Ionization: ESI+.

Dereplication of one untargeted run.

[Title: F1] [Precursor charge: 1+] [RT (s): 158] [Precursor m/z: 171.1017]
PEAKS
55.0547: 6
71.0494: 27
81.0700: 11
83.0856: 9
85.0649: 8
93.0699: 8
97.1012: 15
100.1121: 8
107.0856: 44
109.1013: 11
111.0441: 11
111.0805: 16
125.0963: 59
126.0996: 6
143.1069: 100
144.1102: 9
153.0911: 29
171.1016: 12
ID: The ion is C9H15O3+.
Assigned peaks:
- 55.0547 C4H7+
- 71.0494 C4H7O+
- 81.0700 C6H9+
- 83.0856 C6H11+
- 85.0649 C5H9O+
- 93.0699 C7H9+
- 97.1012 C7H13+
- 107.0856 C8H11+
- 109.1013 C8H13+
- 111.0441 C6H7O2+
- 111.0805 C7H11O+
- 125.0963 C8H13O+
- 143.1069 C8H15O2+
- 153.0911 C9H13O2+
- 171.1016 C9H15O3+ (precursor)

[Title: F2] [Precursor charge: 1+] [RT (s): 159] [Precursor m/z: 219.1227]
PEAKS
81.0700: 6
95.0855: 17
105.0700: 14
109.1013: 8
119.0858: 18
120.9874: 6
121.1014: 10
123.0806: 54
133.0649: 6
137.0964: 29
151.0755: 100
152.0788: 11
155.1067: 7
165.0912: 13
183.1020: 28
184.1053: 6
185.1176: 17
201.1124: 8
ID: C10H19O5+; most likely C10H18O5 as [M+H]+. No structure assigned.
Assigned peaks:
- 81.0700 C6H9+
- 95.0855 C7H11+
- 105.0700 C8H9+
- 109.1013 C8H13+
- 119.0858 C9H11+
- 121.1014 C9H13+
- 123.0806 C8H11O+
- 133.0649 C9H9O+
- 137.0964 C9H13O+
- 151.0755 C9H11O2+
- 155.1067 C9H15O2+
- 165.0912 C10H13O2+
- 183.1020 C10H15O3+
- 201.1124 C10H17O4+

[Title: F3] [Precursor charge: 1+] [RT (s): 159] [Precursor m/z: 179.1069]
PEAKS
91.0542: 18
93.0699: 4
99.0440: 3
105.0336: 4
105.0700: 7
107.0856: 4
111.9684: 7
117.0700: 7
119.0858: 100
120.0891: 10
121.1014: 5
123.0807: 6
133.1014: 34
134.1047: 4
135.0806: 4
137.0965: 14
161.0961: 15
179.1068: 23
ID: The ion is C11H15O2+.
Assigned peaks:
- 91.0542 C7H7+
- 105.0700 C8H9+
- 107.0856 C8H11+
- 117.0700 C9H9+
- 119.0858 C9H11+
- 121.1014 C9H13+
- 123.0807 C8H11O+
- 133.1014 C10H13+
- 135.0806 C9H11O+
- 137.0965 C9H13O+
- 161.0961 C11H13O+
- 179.1068 C11H15O2+ (precursor)

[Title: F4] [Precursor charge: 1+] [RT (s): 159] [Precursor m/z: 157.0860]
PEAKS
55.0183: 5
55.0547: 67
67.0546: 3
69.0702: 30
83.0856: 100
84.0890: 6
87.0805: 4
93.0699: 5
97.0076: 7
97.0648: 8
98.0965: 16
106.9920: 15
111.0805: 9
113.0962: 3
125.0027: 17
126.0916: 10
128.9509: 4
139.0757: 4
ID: The ion is C8H13O3+.
Assigned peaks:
- 55.0183 C3H3O+
- 55.0547 C4H7+
- 69.0702 C5H9+
- 83.0856 C6H11+
- 87.0805 C5H11O+
- 93.0699 C7H9+
- 97.0648 C6H9O+
- 111.0805 C7H11O+
- 139.0757 C8H11O2+

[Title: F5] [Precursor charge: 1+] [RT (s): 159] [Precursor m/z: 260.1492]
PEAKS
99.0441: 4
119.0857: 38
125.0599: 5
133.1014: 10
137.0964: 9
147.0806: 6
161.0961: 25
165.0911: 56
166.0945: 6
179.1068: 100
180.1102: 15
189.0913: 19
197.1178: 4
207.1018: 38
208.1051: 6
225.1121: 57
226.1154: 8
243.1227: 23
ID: The ion is C12H22NO5+.
Assigned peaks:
- 99.0441 C5H7O2+
- 119.0857 C9H11+
- 125.0599 C7H9O2+
- 133.1014 C10H13+
- 137.0964 C9H13O+
- 147.0806 C10H11O+
- 161.0961 C11H13O+
- 165.0911 C10H13O2+
- 179.1068 C11H15O2+
- 189.0913 C12H13O2+
- 197.1178 C11H17O3+
- 207.1018 C12H15O3+
- 225.1121 C12H17O4+
- 243.1227 C12H19O5+

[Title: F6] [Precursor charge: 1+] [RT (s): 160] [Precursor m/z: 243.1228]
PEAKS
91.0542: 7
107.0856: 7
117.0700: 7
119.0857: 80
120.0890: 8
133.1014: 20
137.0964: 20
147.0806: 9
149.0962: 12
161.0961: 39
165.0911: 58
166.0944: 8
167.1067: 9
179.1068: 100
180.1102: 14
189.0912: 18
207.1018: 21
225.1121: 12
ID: The ion is C12H19O5+. May be an in-source fragment of F5.
Assigned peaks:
- 91.0542 C7H7+
- 107.0856 C8H11+
- 117.0700 C9H9+
- 119.0857 C9H11+
- 133.1014 C10H13+
- 137.0964 C9H13O+
- 147.0806 C10H11O+
- 149.0962 C10H13O+
- 161.0961 C11H13O+
- 165.0911 C10H13O2+
- 167.1067 C10H15O2+
- 179.1068 C11H15O2+
- 189.0912 C12H13O2+
- 207.1018 C12H15O3+
- 225.1121 C12H17O4+

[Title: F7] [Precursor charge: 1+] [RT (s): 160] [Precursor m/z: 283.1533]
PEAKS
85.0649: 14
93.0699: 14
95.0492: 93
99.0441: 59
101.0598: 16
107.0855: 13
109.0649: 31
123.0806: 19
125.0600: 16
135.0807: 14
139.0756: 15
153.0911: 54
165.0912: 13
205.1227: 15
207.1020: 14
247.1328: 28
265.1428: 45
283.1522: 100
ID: Not annotated.

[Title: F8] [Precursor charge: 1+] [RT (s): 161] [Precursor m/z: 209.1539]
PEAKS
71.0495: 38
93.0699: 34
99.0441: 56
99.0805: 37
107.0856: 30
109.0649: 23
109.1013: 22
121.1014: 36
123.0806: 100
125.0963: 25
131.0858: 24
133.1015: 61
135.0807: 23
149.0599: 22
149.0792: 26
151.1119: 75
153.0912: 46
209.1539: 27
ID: The ion is C13H21O2+.
Assigned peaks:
- 71.0495 C4H7O+
- 93.0699 C7H9+
- 99.0441 C5H7O2+
- 99.0805 C6H11O+
- 107.0856 C8H11+
- 109.0649 C7H9O+
- 109.1013 C8H13+
- 121.1014 C9H13+
- 123.0806 C8H11O+
- 125.0963 C8H13O+
- 131.0858 C10H11+
- 133.1015 C10H13+
- 135.0807 C9H11O+
- 151.1119 C10H15O+
- 153.0912 C9H13O2+
- 209.1539 C13H21O2+ (precursor)
